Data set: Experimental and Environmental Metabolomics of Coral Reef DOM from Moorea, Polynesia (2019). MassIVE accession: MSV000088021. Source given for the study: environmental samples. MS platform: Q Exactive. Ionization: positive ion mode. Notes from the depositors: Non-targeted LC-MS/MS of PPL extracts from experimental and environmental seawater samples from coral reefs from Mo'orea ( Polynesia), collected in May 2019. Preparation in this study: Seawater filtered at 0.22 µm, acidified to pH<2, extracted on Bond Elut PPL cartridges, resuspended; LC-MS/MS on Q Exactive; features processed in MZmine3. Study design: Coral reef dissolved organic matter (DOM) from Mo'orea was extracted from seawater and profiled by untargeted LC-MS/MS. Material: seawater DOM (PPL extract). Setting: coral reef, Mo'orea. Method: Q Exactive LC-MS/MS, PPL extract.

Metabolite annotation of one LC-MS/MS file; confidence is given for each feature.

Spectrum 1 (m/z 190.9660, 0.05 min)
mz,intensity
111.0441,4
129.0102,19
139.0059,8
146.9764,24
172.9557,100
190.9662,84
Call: Likely formula C7H4Cl2O2 ([M+H]+, ion C7H5Cl2O2+). Class: Benzene and substituted derivatives.
Assigned peaks: 190.9662 C7H5Cl2O2+ (precursor); 172.9557 C7H3Cl2O+ (H2O lost); 146.9764 C6H5Cl2+ (CO2 lost)
Chance of each structure for C7H4Cl2O2 [M+H]+: 2,4-Dichlorobenzoic acid, O=C(O)c1ccc(Cl)cc1Cl, p=0.30; 2,6-dichlorobenzoic acid, O=C(O)c1c(Cl)cccc1Cl, p=0.10; 2,5-dichlorobenzoic acid, O=C(O)c1cc(Cl)ccc1Cl, p=0.09; 3,4-dichlorobenzoic acid, O=C(O)c1ccc(Cl)c(Cl)c1, p=0.05; 2,3-dichlorobenzoic acid, O=C(O)c1cccc(Cl)c1Cl, p=0.05; other, p=0.41

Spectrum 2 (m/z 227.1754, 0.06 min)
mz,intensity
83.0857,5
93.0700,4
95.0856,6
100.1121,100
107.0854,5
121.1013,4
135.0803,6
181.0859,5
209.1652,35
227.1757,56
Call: Composition C12H23N2O2+; not identified further.
Assigned peaks: 227.1757 C12H23N2O2+ (precursor); 209.1652 C12H21N2O+ (H2O lost); 135.0803 C9H11O+ (C3H12N2O lost); 107.0854 C8H11+; 100.1121 C6H14N+; 95.0856 C7H11+; 93.0700 C7H9+; 83.0857 C6H11+

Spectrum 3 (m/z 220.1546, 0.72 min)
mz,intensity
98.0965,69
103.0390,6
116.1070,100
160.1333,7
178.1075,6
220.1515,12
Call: Composition C10H22NO4+; not identified further.
Assigned peaks: 178.1075 C7H16NO4+ (C3H6 lost); 160.1333 C8H18NO2+ (C2H4O2 lost); 116.1070 C6H14NO+; 103.0390 C4H7O3+; 98.0965 C6H12N+

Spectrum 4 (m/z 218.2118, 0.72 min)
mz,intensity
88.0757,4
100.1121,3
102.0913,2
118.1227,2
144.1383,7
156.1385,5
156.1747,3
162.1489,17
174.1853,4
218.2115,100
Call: Composition C12H28NO2+; not identified further.
Assigned peaks: 218.2115 C12H28NO2+ (precursor); 174.1853 C10H24NO+ (C2H4O lost); 162.1489 C8H20NO2+ (C4H8 lost); 156.1747 C10H22N+ (C2H6O2 lost); 156.1385 C9H18NO+ (C3H10O lost); 144.1383 C8H18NO+ (C4H10O lost); 118.1227 C6H16NO+; 102.0913 C5H12NO+; 100.1121 C6H14N+; 88.0757 C4H10NO+
Chance of each structure for C12H28NO2 [M]+: dibutyl-bis(2-hydroxyethyl)azanium, CCCC[N+](CCO)(CCO)CCCC, p=0.30; other, p=0.70

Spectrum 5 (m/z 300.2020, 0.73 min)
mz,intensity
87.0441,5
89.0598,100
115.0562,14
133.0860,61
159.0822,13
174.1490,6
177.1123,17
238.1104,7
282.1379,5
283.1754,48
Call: Best structure, with high confidence: Hexaethylene glycol, OCCOCCOCCOCCOCCOCCO (C12H26O7, [M+NH4]+).
Assigned peaks: 283.1754 C12H27O7+ (NH3 lost); 174.1490 C9H20NO2+; 133.0860 C6H13O3+ from *CCOCCOCCO; 89.0598 C4H9O2+ from *CCOCCO; 87.0441 C4H7O2+
Chance of each structure for C12H26O7 [M+NH4]+: Hexaethylene glycol, OCCOCCOCCOCCOCCOCCO, p=0.91; other, p=0.09

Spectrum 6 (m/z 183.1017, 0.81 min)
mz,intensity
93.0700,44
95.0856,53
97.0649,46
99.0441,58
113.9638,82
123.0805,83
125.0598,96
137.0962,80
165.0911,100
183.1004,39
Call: Composition C10H15O3+; not identified further.
Assigned peaks: 183.1004 C10H15O3+ (precursor); 165.0911 C10H13O2+ (H2O lost); 137.0962 C9H13O+ (CH2O2 lost); 125.0598 C7H9O2+ (C3H6O lost); 123.0805 C8H11O+ (C2H4O2 lost); 99.0441 C5H7O2+ (C5H8O lost); 97.0649 C6H9O+ (C4H6O2 lost); 95.0856 C7H11+ (C3H4O3 lost); 93.0700 C7H9+ (C3H6O3 lost)

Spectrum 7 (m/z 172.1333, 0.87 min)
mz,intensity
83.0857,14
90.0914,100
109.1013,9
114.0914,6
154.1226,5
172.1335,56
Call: Composition C9H18NO2+; not identified further.
Assigned peaks: 172.1335 C9H18NO2+ (precursor); 154.1226 C9H16NO+ (H2O lost); 114.0914 C6H12NO+ (C3H6O lost); 109.1013 C8H13+ (CH5NO2 lost); 90.0914 C4H12NO+ (C5H6O lost); 83.0857 C6H11+ (C3H7NO2 lost)

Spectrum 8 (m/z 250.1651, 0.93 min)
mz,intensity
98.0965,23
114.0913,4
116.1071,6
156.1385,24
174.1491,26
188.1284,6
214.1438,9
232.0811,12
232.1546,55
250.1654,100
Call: Likely formula C11H23NO5 ([M+H]+, ion C11H24NO5+).
Assigned peaks: 250.1654 C11H24NO5+ (precursor); 232.1546 C11H22NO4+ (H2O lost); 214.1438 C11H20NO3+ (2 H2O lost); 188.1284 C9H18NO3+ (C2H6O2 lost); 174.1491 C9H20NO2+ (C2H4O3 lost); 156.1385 C9H18NO+ (C2H6O4 lost); 116.1071 C6H14NO+; 114.0913 C6H12NO+; 98.0965 C6H12N+

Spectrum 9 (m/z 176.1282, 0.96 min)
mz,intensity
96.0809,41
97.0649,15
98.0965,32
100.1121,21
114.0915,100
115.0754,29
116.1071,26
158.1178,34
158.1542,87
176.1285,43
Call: Likely formula C8H17NO3 ([M+H]+, ion C8H18NO3+).
Assigned peaks: 176.1285 C8H18NO3+ (precursor); 158.1178 C8H16NO2+ (H2O lost); 116.1071 C6H14NO+ (C2H4O2 lost); 115.0754 C6H11O2+ (C2H7NO lost); 114.0915 C6H12NO+ (C2H6O2 lost); 100.1121 C6H14N+ (C2H4O3 lost); 98.0965 C6H12N+ (C2H6O3 lost); 97.0649 C6H9O+ (C2H9NO2 lost); 96.0809 C6H10N+ (C2H8O3 lost)
Chance of each structure for C8H17NO3 [M+H]+: 2-hydroxyethyl 6-aminohexanoate, NCCCCCC(=O)OCCO, p=0.35; other, p=0.65

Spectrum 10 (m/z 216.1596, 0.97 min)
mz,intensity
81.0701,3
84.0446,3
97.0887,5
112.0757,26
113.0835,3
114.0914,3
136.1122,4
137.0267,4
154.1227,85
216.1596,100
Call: Composition C11H22NO3+; not identified further.
Assigned peaks: 216.1596 C11H22NO3+ (precursor); 154.1227 C9H16NO+ (C2H6O2 lost); 136.1122 C9H14N+ (C2H8O3 lost); 112.0757 C6H10NO+

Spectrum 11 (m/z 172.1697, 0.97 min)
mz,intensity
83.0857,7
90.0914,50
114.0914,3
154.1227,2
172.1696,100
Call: Likely formula C10H21NO ([M+H]+, ion C10H22NO+).
Assigned peaks: 172.1696 C10H22NO+ (precursor); 114.0914 C6H12NO+ (C4H10 lost); 90.0914 C4H12NO+ (C6H10 lost); 83.0857 C6H11+ (C4H11NO lost)

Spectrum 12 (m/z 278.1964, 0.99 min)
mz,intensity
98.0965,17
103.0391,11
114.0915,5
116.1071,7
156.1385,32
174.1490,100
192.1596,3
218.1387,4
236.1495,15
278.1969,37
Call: Composition C13H28NO5+; not identified further. Class: Carboxylic acids and derivatives.
Assigned peaks: 278.1969 C13H28NO5+ (precursor); 236.1495 C10H22NO5+ (C3H6 lost); 174.1490 C9H20NO2+; 156.1385 C9H18NO+; 116.1071 C6H14NO+; 114.0915 C6H12NO+; 103.0391 C4H7O3+; 98.0965 C6H12N+
